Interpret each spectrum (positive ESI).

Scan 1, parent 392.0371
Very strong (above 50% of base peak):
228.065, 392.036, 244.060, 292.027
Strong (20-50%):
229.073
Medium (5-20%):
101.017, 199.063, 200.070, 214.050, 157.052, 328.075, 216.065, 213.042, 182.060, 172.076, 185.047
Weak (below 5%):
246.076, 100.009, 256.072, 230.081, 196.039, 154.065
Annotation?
Likely formula C16H13N3O5S2 ([M+H]+, ion C16H14N3O5S2+). Class: Benzene and substituted derivatives. Confidence 0.95. Retention 314 s.
Assigned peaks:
- m/z 101.017 C3H5N2S+
- m/z 172.076 C11H10NO+
- m/z 216.065 C12H10NO3+
- m/z 228.065 C13H10NO3+
- m/z 229.073 C13H11NO3+•
- m/z 244.060 C13H10NO4+
- m/z 246.076 C13H12NO4+
- m/z 292.027 C13H10NO5S+
- m/z 328.075 C16H14N3O3S+ (O2S lost)
- m/z 392.036 C16H14N3O5S2+ precursor

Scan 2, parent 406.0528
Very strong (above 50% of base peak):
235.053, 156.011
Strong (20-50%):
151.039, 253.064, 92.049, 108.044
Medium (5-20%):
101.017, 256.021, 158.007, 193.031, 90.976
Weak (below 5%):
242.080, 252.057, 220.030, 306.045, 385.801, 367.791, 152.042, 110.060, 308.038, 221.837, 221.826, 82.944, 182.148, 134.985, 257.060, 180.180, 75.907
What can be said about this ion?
Likely formula C17H15N3O5S2 ([M+H]+, ion C17H16N3O5S2+). Class: Benzene and substituted derivatives. Confidence 1.00. Retention 324 s.
Assigned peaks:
- m/z 92.049 C6H6N+
- m/z 101.017 C3H5N2S+
- m/z 108.044 C6H6NO+
- m/z 151.039 C8H7O3+
- m/z 156.011 C6H6NO2S+
- m/z 158.007 C5H4NO5+
- m/z 193.031 C10H9O2S+
- m/z 235.053 C11H11N2O2S+
- m/z 242.080 C14H12NO3+
- m/z 253.064 C11H13N2O3S+
- m/z 256.021 C9H10N3O2S2+

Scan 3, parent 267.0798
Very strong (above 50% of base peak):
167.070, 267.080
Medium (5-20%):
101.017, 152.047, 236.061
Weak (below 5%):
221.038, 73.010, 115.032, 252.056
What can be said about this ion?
Composition C12H15N2O3S+; not identified further. Confidence 1.00. Retention 334 s.
Assigned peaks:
- m/z 101.017 C3H5N2S+
- m/z 167.070 C9H11O3+
- m/z 267.080 C12H15N2O3S+ precursor

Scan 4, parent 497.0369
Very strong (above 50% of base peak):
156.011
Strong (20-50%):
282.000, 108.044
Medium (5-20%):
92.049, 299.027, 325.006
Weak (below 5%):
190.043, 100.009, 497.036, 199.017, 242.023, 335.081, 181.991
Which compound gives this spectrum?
Likely formula C17H16N6O6S3 ([M+H]+, ion C17H17N6O6S3+). Class: Benzene and substituted derivatives. Confidence 0.99. Retention 339 s.
Assigned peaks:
- m/z 92.049 C6H6N+
- m/z 108.044 C6H6NO+
- m/z 156.011 C6H6NO2S+
- m/z 190.043 C9H8N3S+
- m/z 299.027 C10H11N4O3S2+
- m/z 497.036 C17H17N6O6S3+ precursor

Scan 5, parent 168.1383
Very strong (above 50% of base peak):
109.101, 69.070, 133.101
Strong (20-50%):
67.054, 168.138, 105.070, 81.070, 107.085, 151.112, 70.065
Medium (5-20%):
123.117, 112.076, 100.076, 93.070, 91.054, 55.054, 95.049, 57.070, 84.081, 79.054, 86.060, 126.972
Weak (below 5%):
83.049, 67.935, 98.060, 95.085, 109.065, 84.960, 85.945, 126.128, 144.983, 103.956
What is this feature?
Level 3: related to the [M+H-H2O]+ ion of 3-hydroxy-4-decenoic acid, CCCCCC=CC(O)CC(=O)O, with +HN -O (-0.9840 Da). That gives C10H18NO+. Suggests O replaced by NH (such as acid to amide). Retention 344 s.
Assigned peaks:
- m/z 55.054 C4H7+
- m/z 57.070 C4H9+
- m/z 67.054 C5H7+
- m/z 69.070 C5H9+ (C5H9NO lost)
- m/z 70.065 C4H8N+ (C6H10O lost)
- m/z 79.054 C6H7+ (C4H11NO lost)
- m/z 81.070 C6H9+ (C4H9NO lost)
- m/z 83.049 C5H7O+ (C5H11N lost)
- m/z 84.081 C5H10N+ (C5H8O lost)
- m/z 91.054 C7H7+ (C3H11NO lost)
- m/z 93.070 C7H9+ (C3H9NO lost)
- m/z 95.049 C6H7O+ (C4H11N lost)
- m/z 95.085 C7H11+ (C3H7NO lost)
- m/z 98.060 C5H8NO+ (C5H10 lost)
- m/z 100.076 C5H10NO+ (C5H8 lost)
- m/z 105.070 C8H9+ (C2H9NO lost)
- m/z 107.085 C8H11+ (C2H7NO lost)
- m/z 109.065 C7H9O+ (C3H9N lost)
- m/z 109.101 C8H13+ (C2H5NO lost)
- m/z 112.076 C6H10NO+ (C4H8 lost)
- m/z 123.117 C9H15+ (CH3NO lost)
- m/z 133.101 C10H13+ (H2O + NH3 lost)
- m/z 151.112 C10H15O+ (NH3 lost)
- m/z 168.138 C10H18NO+ precursor

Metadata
Instrument: Orbitrap Fusion Lumos
Run details: method: positive mode, MS2, Orbitrap Fusion Lumos; run type: pooled QC
Data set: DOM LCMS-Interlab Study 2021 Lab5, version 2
